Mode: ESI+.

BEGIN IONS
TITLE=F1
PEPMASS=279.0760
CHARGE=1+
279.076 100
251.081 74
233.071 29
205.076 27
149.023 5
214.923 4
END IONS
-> C16H11N2O3+; most likely C16H10N2O3 as [M+H]+. No structure assigned. Estimated probability 0.98. Eluted at 5.6 min.
Chance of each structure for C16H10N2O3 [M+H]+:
- 1-(furan-3-yl)-9H-pyrido[3,4-b]indole-3-carboxylic acid, O=C(O)c1cc2c([nH]c3ccccc32)c(-c2ccoc2)n1: 0.24
- Dehydroxymethylflazine, O=C(O)c1cc2c([nH]c3ccccc32)c(-c2ccco2)n1: 0.23
- O=C(O)C(=O)c1c[nH]c2c1ccc1c3ccccc3[nH]c12: 0.04
- 11-oxo-5,10-dihydroindolo[3,2-b]quinoline-9-carboxylic acid, O=C(O)c1cccc2c1[nH]c1c(=O)c3ccccc3[nH]c12: 0.03
- something else: 0.46
Annotated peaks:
- 149.023 C8H5O3+ loss of C8H6N2
- 205.076 C14H9N2+ loss of C2H2O3
- 233.071 C15H9N2O+ loss of CH2O2
- 251.081 C15H11N2O2+ loss of CO
- 279.076 C16H11N2O3+ precursor

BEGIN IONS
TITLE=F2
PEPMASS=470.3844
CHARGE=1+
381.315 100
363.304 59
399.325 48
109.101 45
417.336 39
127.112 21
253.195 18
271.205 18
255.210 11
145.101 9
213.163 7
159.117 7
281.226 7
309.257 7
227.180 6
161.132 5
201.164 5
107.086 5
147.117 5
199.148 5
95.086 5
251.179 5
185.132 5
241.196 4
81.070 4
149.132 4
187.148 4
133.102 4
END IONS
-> C27H52NO5+; most likely C27H48O5 as [M+NH4]+. No structure assigned. Class: Steroids and steroid derivatives. Estimated probability 0.96. Eluted at 6.0 min.
Chance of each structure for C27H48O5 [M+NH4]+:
- 5beta-Bufol, CC(CCCC(C)(O)CO)C1CCC2C3C(O)CC4CC(O)CCC4(C)C3CC(O)C12C: 0.14
- 5b-Cholestane-3a,7a,12a,24,25-pentol, CC(CCC(O)C(C)(C)O)C1CCC2C3C(O)CC4CC(O)CCC4(C)C3CC(O)C12C: 0.08
- 5b-Cholestane-3a,7a,12a,23R,25-pentol, CC(CC(O)CC(C)(C)O)C1CCC2C3C(O)CC4CC(O)CCC4(C)C3CC(O)C12C: 0.05
- 5beta-cholestane-3alpha,7alpha,12alpha,24,26-pentol, CC(CO)C(O)CCC(C)C1CCC2C3C(O)CC4CC(O)CCC4(C)C3CC(O)C12C: 0.04
- something else: 0.69
Annotated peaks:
- 81.070 C6H9+
- 95.086 C7H11+
- 107.086 C8H11+
- 109.101 C8H13+
- 127.112 C8H15O+
- 145.101 C11H13+
- 147.117 C11H15+
- 159.117 C12H15+
- 161.132 C12H17+
- 185.132 C14H17+
- 199.148 C15H19+
- 201.164 C15H21+
- 213.163 C16H21+
- 227.180 C17H23+
- 241.196 C18H25+
- 251.179 C19H23+
- 253.195 C19H25+
- 255.210 C19H27+
- 381.315 C27H41O+ loss of H11NO4
- 399.325 C27H43O2+ loss of H9NO3
- 417.336 C27H45O3+ loss of 2 H2O + NH3

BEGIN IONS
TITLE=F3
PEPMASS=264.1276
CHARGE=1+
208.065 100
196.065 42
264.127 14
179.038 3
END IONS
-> C12H18N5S+; most likely C12H17N5S as [M+H]+. No structure assigned. Class: Imidazopyrimidines. Estimated probability 0.99. Eluted at 6.0 min.
Chance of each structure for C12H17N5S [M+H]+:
- CSc1nc(NCC=C(C)C)c2ncn(C)c2n1: 0.50
- CSc1nc(NCC=C(C)C)c2c(ncn2C)n1: 0.09
- CSc1nc(NCC=C(C)C)c2n[nH]c(C)c2n1: 0.03
- something else: 0.38
Annotated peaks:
- 196.065 C7H10N5S+ loss of C5H8
- 208.065 C8H10N5S+ loss of C4H8
- 264.127 C12H18N5S+ precursor

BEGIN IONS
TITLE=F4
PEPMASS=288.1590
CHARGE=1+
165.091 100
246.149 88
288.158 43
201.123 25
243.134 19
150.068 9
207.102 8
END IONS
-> Ion formula C17H22NO3+; adduct and structure open. Estimated probability 0.94. Eluted at 5.6 min.
Annotated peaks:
- 165.091 C10H13O2+ loss of C7H9NO
- 207.102 C12H15O3+ loss of C5H7N
- 246.149 C15H20NO2+ loss of C2H2O
- 288.158 C17H22NO3+ precursor

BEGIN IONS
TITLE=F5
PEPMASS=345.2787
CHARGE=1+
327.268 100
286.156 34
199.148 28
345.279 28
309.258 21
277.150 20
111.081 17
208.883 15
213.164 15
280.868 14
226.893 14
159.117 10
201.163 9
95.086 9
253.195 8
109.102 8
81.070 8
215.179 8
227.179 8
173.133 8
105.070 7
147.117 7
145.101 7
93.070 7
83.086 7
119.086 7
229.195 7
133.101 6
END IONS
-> Ion formula C23H37O2+; adduct and structure open. Class: Steroids and steroid derivatives. Estimated probability 1.00. Eluted at 5.7 min.
Annotated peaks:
- 81.070 C6H9+
- 83.086 C6H11+
- 93.070 C7H9+
- 95.086 C7H11+
- 105.070 C8H9+
- 109.102 C8H13+
- 111.081 C7H11O+
- 119.086 C9H11+
- 133.101 C10H13+
- 145.101 C11H13+
- 147.117 C11H15+ loss of C12H22O2
- 159.117 C12H15+ loss of C11H22O2
- 173.133 C13H17+ loss of C10H20O2
- 199.148 C15H19+ loss of C8H18O2
- 201.163 C15H21+ loss of C8H16O2
- 213.164 C16H21+ loss of C7H16O2
- 215.179 C16H23+ loss of C7H14O2
- 227.179 C17H23+ loss of C6H14O2
- 229.195 C17H25+ loss of C6H12O2
- 309.258 C23H33+ loss of 2 H2O
- 327.268 C23H35O+ loss of H2O
- 345.279 C23H37O2+ precursor

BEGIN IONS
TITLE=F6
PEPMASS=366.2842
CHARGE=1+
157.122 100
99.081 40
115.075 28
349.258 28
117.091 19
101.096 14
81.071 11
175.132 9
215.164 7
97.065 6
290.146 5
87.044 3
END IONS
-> C18H40NO6+; most likely C18H36O6 as [M+NH4]+. No structure assigned. Estimated probability 0.96. Eluted at 5.8 min.
Chance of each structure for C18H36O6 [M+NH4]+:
- C=CCOCC(C)OCC(C)OCC(C)OCC(C)OCC(C)O: 0.17
- CC1COC(C)COC(C)COC(C)COC(C)COC(C)CO1: 0.11
- 1,5,9,13,17,21-hexaoxacyclotetracosane, C1COCCCOCCCOCCCOCCCOCCCOC1: 0.07
- C=CCOC(C)COC(C)COC(C)COC(C)COC(C)CO: 0.04
- something else: 0.61
Annotated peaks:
- 81.071 C6H9+
- 97.065 C6H9O+
- 99.081 C6H11O+
- 101.096 C6H13O+
- 115.075 C6H11O2+
- 117.091 C6H13O2+
- 157.122 C9H17O2+
- 175.132 C9H19O3+ loss of C9H21NO3
- 349.258 C18H37O6+ loss of NH3

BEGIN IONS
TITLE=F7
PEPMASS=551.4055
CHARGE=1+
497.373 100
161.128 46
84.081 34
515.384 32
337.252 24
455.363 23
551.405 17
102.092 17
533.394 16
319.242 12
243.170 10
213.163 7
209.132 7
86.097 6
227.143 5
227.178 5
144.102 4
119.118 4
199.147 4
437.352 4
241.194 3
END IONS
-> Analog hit: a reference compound | CC(CCC(=O)OCC(C)(C)N)C1CCC2C3C(O)CC4CC(O)CCC4(C)C3CC(O)C12C | [M+H]+ | delta +71.0371 | +C3H5NO. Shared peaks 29, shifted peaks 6. So [M+H]+ of C31H54N2O6. Treat the relationship as a lead only. Eluted at 5.7 min.
Annotated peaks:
- 161.128 C7H17N2O2+
- 199.147 C15H19+
- 209.132 C16H17+
- 213.163 C16H21+
- 227.143 C16H19O+
- 227.178 C17H23+
- 241.194 C18H25+
- 243.170 C12H23N2O3+
- 497.373 C31H49N2O3+ loss of 3 H2O
- 515.384 C31H51N2O4+ loss of 2 H2O
- 533.394 C31H53N2O5+ loss of H2O
- 551.405 C31H55N2O6+ precursor

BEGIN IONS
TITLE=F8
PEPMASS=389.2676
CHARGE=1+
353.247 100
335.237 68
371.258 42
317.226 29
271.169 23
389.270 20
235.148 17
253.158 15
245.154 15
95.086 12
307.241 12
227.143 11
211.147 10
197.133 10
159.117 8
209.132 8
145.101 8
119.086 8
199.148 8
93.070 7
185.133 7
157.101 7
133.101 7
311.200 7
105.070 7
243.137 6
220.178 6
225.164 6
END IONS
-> Ion formula C24H37O4+; adduct and structure open. Class: Steroids and steroid derivatives. Estimated probability 1.00. Eluted at 5.6 min.
Annotated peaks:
- 93.070 C7H9+
- 95.086 C7H11+
- 105.070 C8H9+
- 119.086 C9H11+
- 133.101 C10H13+
- 145.101 C11H13+
- 157.101 C12H13+
- 159.117 C12H15+
- 185.133 C14H17+
- 197.133 C15H17+ loss of C9H20O4
- 199.148 C15H19+ loss of C9H18O4
- 209.132 C16H17+ loss of C8H20O4
- 211.147 C16H19+ loss of C8H18O4
- 225.164 C17H21+ loss of C7H16O4
- 227.143 C16H19O+ loss of C8H18O3
- 243.137 C16H19O2+ loss of C8H18O2
- 245.154 C16H21O2+ loss of C8H16O2
- 271.169 C18H23O2+ loss of C6H14O2
- 307.241 C23H31+ loss of CH6O4
- 311.200 C21H27O2+ loss of C3H10O2
- 317.226 C24H29+ loss of H8O4
- 335.237 C24H31O+ loss of 3 H2O
- 353.247 C24H33O2+ loss of 2 H2O
- 371.258 C24H35O3+ loss of H2O
- 389.270 C24H37O4+ precursor

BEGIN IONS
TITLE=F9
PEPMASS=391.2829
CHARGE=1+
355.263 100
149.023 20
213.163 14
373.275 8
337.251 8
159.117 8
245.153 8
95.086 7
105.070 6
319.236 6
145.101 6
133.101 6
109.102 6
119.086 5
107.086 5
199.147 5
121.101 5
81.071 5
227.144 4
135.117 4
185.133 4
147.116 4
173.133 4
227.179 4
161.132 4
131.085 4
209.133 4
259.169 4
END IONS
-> cholic acid, C24H40O5, [M+H-H2O]+, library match (level 2). SMILES CC(CCC(=O)O)C1CCC2C3C(O)CC4CC(O)CCC4(C)C3CC(O)C12C. Belongs to Lipids and lipid-like molecules / Steroids and steroid derivatives. Eluted at 6.0 min.
Annotated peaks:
- 81.071 C6H9+
- 95.086 C7H11+
- 105.070 C8H9+
- 107.086 C8H11+
- 109.102 C8H13+
- 119.086 C9H11+
- 121.101 C9H13+
- 131.085 C10H11+
- 133.101 C10H13+
- 135.117 C10H15+
- 145.101 C11H13+
- 147.116 C11H15+
- 149.023 C8H5O3+
- 159.117 C12H15+
- 161.132 C12H17+
- 173.133 C13H17+
- 199.147 C15H19+ loss of C9H20O4
- 213.163 C16H21+ loss of C8H18O4
- 227.179 C17H23+ loss of C7H16O4
- 245.153 C16H21O2+ loss of C8H18O2
- 259.169 C17H23O2+ loss of C7H16O2
- 355.263 C24H35O2+ loss of 2 H2O
- 373.275 C24H37O3+ loss of H2O

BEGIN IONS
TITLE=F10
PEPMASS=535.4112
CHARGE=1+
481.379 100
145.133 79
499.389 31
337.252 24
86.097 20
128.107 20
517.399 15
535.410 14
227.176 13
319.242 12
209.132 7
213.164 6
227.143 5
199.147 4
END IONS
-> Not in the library, but it fragments like a known compound (CC(C)CCNC(=O)CCC(C)C1CCC2C3C(O)CC4CC(O)CCC4(C)C3CC(O)C12C) offset by +57.0215 = +C2H3NO. 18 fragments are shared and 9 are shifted. Ion C31H55N2O5+, neutral C31H54N2O5. Treat the relationship as a lead only. Eluted at 5.6 min.
Annotated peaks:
- 128.107 C7H14NO+
- 145.133 C7H17N2O+
- 199.147 C15H19+
- 213.164 C16H21+
- 227.143 C16H19O+
- 227.176 C12H23N2O2+
- 481.379 C31H49N2O2+ loss of 3 H2O
- 499.389 C31H51N2O3+ loss of 2 H2O
- 517.399 C31H53N2O4+ loss of H2O
- 535.410 C31H55N2O5+ precursor

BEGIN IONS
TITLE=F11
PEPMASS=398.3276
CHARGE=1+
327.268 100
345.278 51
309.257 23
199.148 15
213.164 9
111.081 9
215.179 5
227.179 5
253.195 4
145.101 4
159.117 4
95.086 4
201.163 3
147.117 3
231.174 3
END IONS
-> Level 3: related to the [M+NH4]+ ion of trihydroxycholestanoic acid, CC(CCCC(C)C1CCC2C3C(O)CC4CC(O)CCC4(C)C3CC(O)C12C)C(=O)O, with -C4H6O (-70.0419 Da). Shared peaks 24, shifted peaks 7. That gives C23H40O4 ([M+NH4]+). The link is tentative. Eluted at 5.7 min.
Annotated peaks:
- 95.086 C7H11+
- 145.101 C11H13+
- 147.117 C11H15+
- 159.117 C12H15+
- 199.148 C15H19+ loss of C8H25NO4
- 201.163 C15H21+ loss of C8H23NO4
- 213.164 C16H21+ loss of C7H23NO4
- 215.179 C16H23+ loss of C7H21NO4
- 309.257 C23H33+ loss of H11NO4
- 327.268 C23H35O+ loss of H9NO3
- 345.278 C23H37O2+ loss of 2 H2O + NH3

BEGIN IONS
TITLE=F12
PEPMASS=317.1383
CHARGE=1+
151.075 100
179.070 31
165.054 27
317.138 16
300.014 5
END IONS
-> [M+H]+, C18H20O5, COc1ccc(CC(=O)c2ccc(OC)c(OC)c2)cc1OC, 1,2-bis(3,4-dimethoxyphenyl)ethanone [level 2]. Belongs to Phenylpropanoids and polyketides / Stilbenes. Eluted at 5.9 min.
Annotated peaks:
- 151.075 C9H11O2+ from *Cc1ccc(OC)c(OC)c1
- 165.054 C9H9O3+ from *C(=O)c1ccc(OC)c(OC)c1
- 179.070 C10H11O3+ loss of C8H10O2
- 317.138 C18H21O5+ precursor

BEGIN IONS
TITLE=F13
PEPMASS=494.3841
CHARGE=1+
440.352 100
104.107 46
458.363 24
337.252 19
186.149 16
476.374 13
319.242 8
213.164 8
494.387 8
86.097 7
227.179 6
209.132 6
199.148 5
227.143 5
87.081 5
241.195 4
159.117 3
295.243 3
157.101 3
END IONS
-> Level 3: related to the [M+H]+ ion of a known compound, CC(CCC(=O)OCC(C)(C)N)C1CCC2C3C(O)CC4CC(O)CCC4(C)C3CC(O)C12C, with +CH2 (+14.0157 Da). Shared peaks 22, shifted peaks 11. Likely C29H51NO5, observed as [M+H]+. Likely change: one more CH2 (methylated form or homolog). The scaffold is a hypothesis. Eluted at 5.7 min.
Annotated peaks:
- 86.097 C5H12N+
- 104.107 C5H14NO+
- 157.101 C12H13+
- 159.117 C12H15+
- 186.149 C10H20NO2+
- 199.148 C15H19+
- 209.132 C16H17+
- 213.164 C16H21+
- 227.143 C16H19O+
- 227.179 C17H23+
- 241.195 C18H25+
- 440.352 C29H46NO2+ loss of 3 H2O
- 458.363 C29H48NO3+ loss of 2 H2O
- 476.374 C29H50NO4+ loss of H2O
- 494.387 C29H52NO5+ precursor

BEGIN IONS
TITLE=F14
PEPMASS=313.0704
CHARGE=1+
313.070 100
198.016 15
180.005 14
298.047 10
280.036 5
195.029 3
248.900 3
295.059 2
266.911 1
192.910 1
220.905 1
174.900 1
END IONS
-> C17H13O6+; most likely C17H12O6 as [M+H]+. No structure assigned. Estimated probability 0.97. Eluted at 5.7 min.
Chance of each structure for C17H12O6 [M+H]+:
- Betavulgarin, COc1c2c(cc3occ(-c4ccccc4O)c(=O)c13)OCO2: 0.49
- something else: 0.51
Annotated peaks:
- 195.029 C9H7O5+ loss of C8H6O
- 198.016 C8H6O6+•
- 295.059 C17H11O5+ loss of H2O
- 298.047 C16H10O6+•
- 313.070 C17H13O6+ precursor

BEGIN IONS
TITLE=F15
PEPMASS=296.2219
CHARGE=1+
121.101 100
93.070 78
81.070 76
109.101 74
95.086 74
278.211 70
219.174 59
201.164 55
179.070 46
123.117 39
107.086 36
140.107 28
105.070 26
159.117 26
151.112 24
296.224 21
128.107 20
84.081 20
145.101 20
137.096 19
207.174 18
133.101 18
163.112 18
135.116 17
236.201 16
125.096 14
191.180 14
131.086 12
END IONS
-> Ion formula C17H30NO3+; adduct and structure open. Estimated probability 0.99. Eluted at 6.0 min.
Annotated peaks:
- 81.070 C6H9+
- 84.081 C5H10N+
- 93.070 C7H9+
- 95.086 C7H11+
- 105.070 C8H9+ loss of C9H21NO3
- 107.086 C8H11+ loss of C9H19NO3
- 109.101 C8H13+ loss of C9H17NO3
- 121.101 C9H13+ loss of C8H17NO3
- 123.117 C9H15+ loss of C8H15NO3
- 125.096 C8H13O+ loss of C9H17NO2
- 128.107 C7H14NO+ loss of C10H16O2
- 131.086 C10H11+ loss of C7H19NO3
- 133.101 C10H13+ loss of C7H17NO3
- 135.116 C10H15+ loss of C7H15NO3
- 137.096 C9H13O+ loss of C8H17NO2
- 140.107 C8H14NO+ loss of C9H16O2
- 145.101 C11H13+ loss of C6H17NO3
- 151.112 C10H15O+ loss of C7H15NO2
- 159.117 C12H15+ loss of C5H15NO3
- 163.112 C11H15O+ loss of C6H15NO2
- 191.180 C14H23+ loss of C3H7NO3
- 201.164 C15H21+ loss of C2H9NO3
- 207.174 C14H23O+ loss of C3H7NO2
- 219.174 C15H23O+ loss of C2H7NO2
- 236.201 C15H26NO+ loss of C2H4O2
- 278.211 C17H28NO2+ loss of H2O
- 296.224 C17H30NO3+ precursor

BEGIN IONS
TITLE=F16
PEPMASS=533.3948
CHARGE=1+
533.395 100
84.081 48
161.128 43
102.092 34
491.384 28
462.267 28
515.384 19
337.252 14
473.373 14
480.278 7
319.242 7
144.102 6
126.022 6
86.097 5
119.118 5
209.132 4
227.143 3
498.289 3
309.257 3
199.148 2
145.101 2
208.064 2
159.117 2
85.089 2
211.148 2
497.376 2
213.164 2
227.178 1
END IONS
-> Ion formula C31H53N2O5+; adduct and structure open. Class: Steroids and steroid derivatives. Estimated probability 1.00. Eluted at 6.0 min.
Annotated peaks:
- 84.081 C5H10N+
- 86.097 C5H12N+
- 102.092 C5H12NO+
- 119.118 C5H15N2O+
- 144.102 C7H14NO2+
- 145.101 C11H13+
- 159.117 C12H15+
- 161.128 C7H17N2O2+
- 199.148 C15H19+
- 209.132 C16H17+
- 211.148 C16H19+
- 227.143 C16H19O+
- 309.257 C23H33+
- 473.373 C29H49N2O3+ loss of C2H4O2
- 491.384 C29H51N2O4+ loss of C2H2O
- 515.384 C31H51N2O4+ loss of H2O
- 533.395 C31H53N2O5+ precursor

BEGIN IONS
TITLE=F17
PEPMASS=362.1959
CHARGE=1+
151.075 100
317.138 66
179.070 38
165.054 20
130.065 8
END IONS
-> Ion formula C20H28NO5+; adduct and structure open. Estimated probability 0.99. Eluted at 5.8 min.
Annotated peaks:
- 151.075 C9H11O2+
- 165.054 C9H9O3+ loss of C11H19NO2
- 179.070 C10H11O3+ loss of C10H17NO2
- 317.138 C18H21O5+ loss of C2H7N

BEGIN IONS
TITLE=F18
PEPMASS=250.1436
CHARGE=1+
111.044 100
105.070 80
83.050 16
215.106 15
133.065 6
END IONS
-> Ion formula C14H20NO3+; adduct and structure open. Class: Benzene and substituted derivatives. Estimated probability 1.00. Eluted at 5.7 min.
Annotated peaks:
- 83.050 C5H7O+ loss of C9H13NO2
- 105.070 C8H9+ loss of C6H11NO3
- 111.044 C6H7O2+ loss of C8H13NO
- 133.065 C9H9O+ loss of C5H11NO2
- 215.106 C14H15O2+ loss of H2O + NH3

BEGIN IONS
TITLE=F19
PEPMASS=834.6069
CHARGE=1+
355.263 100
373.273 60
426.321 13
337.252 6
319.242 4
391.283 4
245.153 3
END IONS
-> Ion formula C48H84NO10+; adduct and structure open. Estimated probability 0.95. Eluted at 6.0 min.
Annotated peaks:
- 319.242 C24H31+
- 337.252 C24H33O+
- 355.263 C24H35O2+
- 373.273 C24H37O3+
- 426.321 C24H44NO5+

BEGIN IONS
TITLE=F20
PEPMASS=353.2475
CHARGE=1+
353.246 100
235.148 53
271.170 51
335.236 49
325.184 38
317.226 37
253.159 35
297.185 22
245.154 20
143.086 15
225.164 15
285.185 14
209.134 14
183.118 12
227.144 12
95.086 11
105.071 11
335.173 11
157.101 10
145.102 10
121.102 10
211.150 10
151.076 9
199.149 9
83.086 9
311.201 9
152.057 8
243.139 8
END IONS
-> Ion formula C24H33O2+; adduct and structure open. Class: Steroids and steroid derivatives. Estimated probability 0.99. Eluted at 5.7 min.
Annotated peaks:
- 83.086 C6H11+
- 95.086 C7H11+
- 105.071 C8H9+
- 121.102 C9H13+
- 143.086 C11H11+
- 145.102 C11H13+
- 151.076 C9H11O2+
- 157.101 C12H13+ loss of C12H20O2
- 183.118 C14H15+ loss of C10H18O2
- 199.149 C15H19+ loss of C9H14O2
- 209.134 C16H17+ loss of C8H16O2
- 225.164 C17H21+ loss of C7H12O2
- 227.144 C16H19O+ loss of C8H14O
- 235.148 C18H19+ loss of C6H14O2
- 243.139 C16H19O2+ loss of C8H14
- 245.154 C16H21O2+ loss of C8H12
- 253.159 C18H21O+ loss of C6H12O
- 271.170 C18H23O2+ loss of C6H10
- 285.185 C19H25O2+ loss of C5H8
- 297.185 C20H25O2+ loss of C4H8
- 311.201 C21H27O2+ loss of C3H6
- 317.226 C24H29+ loss of 2 H2O
- 335.236 C24H31O+ loss of H2O
- 353.246 C24H33O2+ precursor

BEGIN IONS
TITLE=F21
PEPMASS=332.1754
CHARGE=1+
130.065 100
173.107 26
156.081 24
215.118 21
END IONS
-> C21H22N3O+; most likely C21H21N3O as [M+H]+. No structure assigned. Class: Indoles and derivatives. Estimated probability 0.98. Eluted at 5.9 min.
Chance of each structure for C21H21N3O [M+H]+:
- CC(=O)NCCc1c(Cc2c[nH]c3ccccc23)[nH]c2ccccc12 (in silico): 0.17
- something else: 0.83
Annotated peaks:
- 130.065 C9H8N+
- 156.081 C11H10N+ loss of C10H12N2O
- 173.107 C11H13N2+ loss of C10H9NO
- 215.118 C13H15N2O+ loss of C8H7N

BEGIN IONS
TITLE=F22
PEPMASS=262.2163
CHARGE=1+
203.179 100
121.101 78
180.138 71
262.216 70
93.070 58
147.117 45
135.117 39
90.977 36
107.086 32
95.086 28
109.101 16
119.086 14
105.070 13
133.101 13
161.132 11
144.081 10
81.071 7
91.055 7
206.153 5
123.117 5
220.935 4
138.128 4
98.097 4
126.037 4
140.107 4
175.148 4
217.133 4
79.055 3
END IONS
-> Ion formula C17H28NO+; adduct and structure open. Estimated probability 0.98. Eluted at 5.8 min.
Annotated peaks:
- 81.071 C6H9+ loss of C11H19NO
- 91.055 C7H7+ loss of C10H21NO
- 93.070 C7H9+ loss of C10H19NO
- 95.086 C7H11+ loss of C10H17NO
- 105.070 C8H9+ loss of C9H19NO
- 107.086 C8H11+ loss of C9H17NO
- 109.101 C8H13+ loss of C9H15NO
- 119.086 C9H11+ loss of C8H17NO
- 121.101 C9H13+ loss of C8H15NO
- 123.117 C9H15+ loss of C8H13NO
- 133.101 C10H13+ loss of C7H15NO
- 135.117 C10H15+ loss of C7H13NO
- 144.081 C10H10N+ loss of C7H18O
- 147.117 C11H15+ loss of C6H13NO
- 161.132 C12H17+ loss of C5H11NO
- 180.138 C11H18NO+ loss of C6H10
- 203.179 C15H23+ loss of C2H5NO
- 206.153 C13H20NO+ loss of C4H8
- 262.216 C17H28NO+ precursor

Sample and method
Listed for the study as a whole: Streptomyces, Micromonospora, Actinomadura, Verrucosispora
MS platform: Q Exactive
Extract: ethyl acetate
Method: Q Exactive, C18, positive mode
Time: 7 days
Strain: PTE-024
Medium: medium A1
Material: bacterial culture crude extract
Data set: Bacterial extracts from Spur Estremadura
